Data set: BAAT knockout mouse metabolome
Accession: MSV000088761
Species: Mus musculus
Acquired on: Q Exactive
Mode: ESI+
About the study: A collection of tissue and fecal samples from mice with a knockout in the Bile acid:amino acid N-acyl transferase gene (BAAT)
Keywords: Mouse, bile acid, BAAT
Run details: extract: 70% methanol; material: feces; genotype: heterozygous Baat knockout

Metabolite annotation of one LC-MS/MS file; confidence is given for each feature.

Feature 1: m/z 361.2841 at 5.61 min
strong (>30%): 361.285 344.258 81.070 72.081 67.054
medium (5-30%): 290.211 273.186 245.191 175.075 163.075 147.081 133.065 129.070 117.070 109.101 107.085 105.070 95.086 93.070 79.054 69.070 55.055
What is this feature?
Fragments: 344.258 C22H34NO2+, 147.081 C10H11O+, 81.070 C6H9+, 72.081 C4H10N+, 67.054 C5H7+, 55.055 C4H7+. Best ion formula, uncertain: C22H37N2O2+.

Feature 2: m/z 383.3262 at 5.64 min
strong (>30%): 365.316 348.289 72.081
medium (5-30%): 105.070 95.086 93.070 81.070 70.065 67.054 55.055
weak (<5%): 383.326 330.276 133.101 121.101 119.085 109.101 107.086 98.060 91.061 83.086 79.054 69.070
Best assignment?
C22H43N2O3+; most likely C22H42N2O3 as [M+H]+. No structure assigned.

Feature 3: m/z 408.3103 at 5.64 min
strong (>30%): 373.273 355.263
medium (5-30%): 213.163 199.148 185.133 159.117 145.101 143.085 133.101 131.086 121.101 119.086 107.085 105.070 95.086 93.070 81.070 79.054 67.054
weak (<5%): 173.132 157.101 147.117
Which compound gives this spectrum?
Main product ions: 373.273 C24H37O3+, 355.263 C24H35O2+, 213.163 C16H21+, 119.086 C9H11+, 107.085 C8H11+, 81.070 C6H9+. Composition C24H42NO4+; not identified further. Class: Steroids and steroid derivatives.

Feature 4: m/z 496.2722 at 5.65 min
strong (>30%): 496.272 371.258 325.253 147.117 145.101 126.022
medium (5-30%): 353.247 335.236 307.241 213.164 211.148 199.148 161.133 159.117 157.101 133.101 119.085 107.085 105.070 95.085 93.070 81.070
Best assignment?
Assigned ions: 371.258 C24H35O3+, 353.247 C24H33O2+, 325.253 C23H33O+, 147.117 C11H15+, 145.101 C11H13+, 126.022 C2H8NO3S+. Composition C26H42NO6S+; not identified further. Class: Steroids and steroid derivatives.

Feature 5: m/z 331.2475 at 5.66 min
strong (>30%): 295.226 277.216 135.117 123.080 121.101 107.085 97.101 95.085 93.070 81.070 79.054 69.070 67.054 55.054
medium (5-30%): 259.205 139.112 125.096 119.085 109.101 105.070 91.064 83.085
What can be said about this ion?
Fragments: 295.226 C18H31O3+, 277.216 C18H29O2+, 93.070 C7H9+, 67.054 C5H7+. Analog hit: FA 18:2;O | [M+H]+ | delta +34.0055 | +H2O2. Formula C18H34O5, [M+H]+. The scaffold is a hypothesis.

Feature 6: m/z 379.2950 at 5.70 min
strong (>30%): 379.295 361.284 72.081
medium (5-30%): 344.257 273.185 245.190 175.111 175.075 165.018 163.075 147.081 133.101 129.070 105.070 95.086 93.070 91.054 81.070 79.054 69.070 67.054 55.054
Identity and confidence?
Assigned ions: 361.284 C22H37N2O2+, 81.070 C6H9+, 72.081 C4H10N+, 67.054 C5H7+. C22H39N2O3+; most likely C22H38N2O3 as [M+H]+. No structure assigned.

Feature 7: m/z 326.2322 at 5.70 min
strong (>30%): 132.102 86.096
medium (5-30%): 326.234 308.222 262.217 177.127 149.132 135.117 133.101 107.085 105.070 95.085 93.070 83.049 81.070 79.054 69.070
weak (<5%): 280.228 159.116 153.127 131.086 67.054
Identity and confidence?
Peaks explained: 132.102 C6H14NO2+, 93.070 C7H9+, 86.096 C5H12N+. C18H32NO4+; most likely C18H31NO4 as [M+H]+. No structure assigned. Class: Carboxylic acids and derivatives.
Ranked candidates for C18H31NO4 [M+H]+: N-<9,10-dihydrojasmonoyl>-(S)-isoleucine, CCCCCC1C(=O)CCC1CC(=O)NC(C(=O)O)C(C)CC, p=21% | not listed, p=79%

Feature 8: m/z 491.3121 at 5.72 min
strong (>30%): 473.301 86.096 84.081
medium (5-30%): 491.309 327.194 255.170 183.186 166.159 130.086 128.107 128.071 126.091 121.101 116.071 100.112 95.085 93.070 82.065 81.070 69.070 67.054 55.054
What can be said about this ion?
Composition C27H43N2O6+; not identified further.

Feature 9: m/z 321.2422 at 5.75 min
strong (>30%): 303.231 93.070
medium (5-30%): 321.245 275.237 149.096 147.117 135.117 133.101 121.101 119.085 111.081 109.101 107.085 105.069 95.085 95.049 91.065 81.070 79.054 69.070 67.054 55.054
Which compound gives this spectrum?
Fragments: 303.231 C20H31O2+, 93.070 C7H9+, 81.070 C6H9+. Composition C20H33O3+; not identified further.

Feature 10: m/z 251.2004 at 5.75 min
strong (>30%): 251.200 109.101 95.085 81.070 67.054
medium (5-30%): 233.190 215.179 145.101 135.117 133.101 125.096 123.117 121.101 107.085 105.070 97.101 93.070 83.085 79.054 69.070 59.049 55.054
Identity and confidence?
Assigned ions: 109.101 C8H13+, 95.085 C7H11+, 81.070 C6H9+, 67.054 C5H7+. Composition C16H27O2+; not identified further. Class: Fatty Acyls.

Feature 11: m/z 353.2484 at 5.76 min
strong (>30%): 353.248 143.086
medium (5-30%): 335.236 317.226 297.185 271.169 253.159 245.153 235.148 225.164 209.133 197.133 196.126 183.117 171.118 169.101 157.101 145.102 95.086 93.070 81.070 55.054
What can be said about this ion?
Assigned ions: 271.169 C18H23O2+, 143.086 C11H11+. Composition C24H33O2+; not identified further. Class: Steroids and steroid derivatives. May be an in-source fragment.

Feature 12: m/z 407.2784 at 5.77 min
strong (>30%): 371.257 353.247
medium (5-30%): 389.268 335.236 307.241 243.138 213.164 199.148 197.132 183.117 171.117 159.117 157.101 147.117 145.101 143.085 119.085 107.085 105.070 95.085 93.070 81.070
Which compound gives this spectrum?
Peaks explained: 389.268 C24H37O4+, 371.257 C24H35O3+, 353.247 C24H33O2+, 335.236 C24H31O+, 307.241 C23H31+, 213.164 C16H21+. C24H38O5, seen as [M+H]+. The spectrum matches 3-alpha-7-beta-12-keto, CC(CCC(=O)O)C1CCC2C3C(O)CC4CC(O)CCC4(C)C3CC(=O)C12C (MSI level 2). A positional isomer or stereoisomer could give the same spectrum. Belongs to Lipids and lipid-like molecules / Steroids and steroid derivatives.
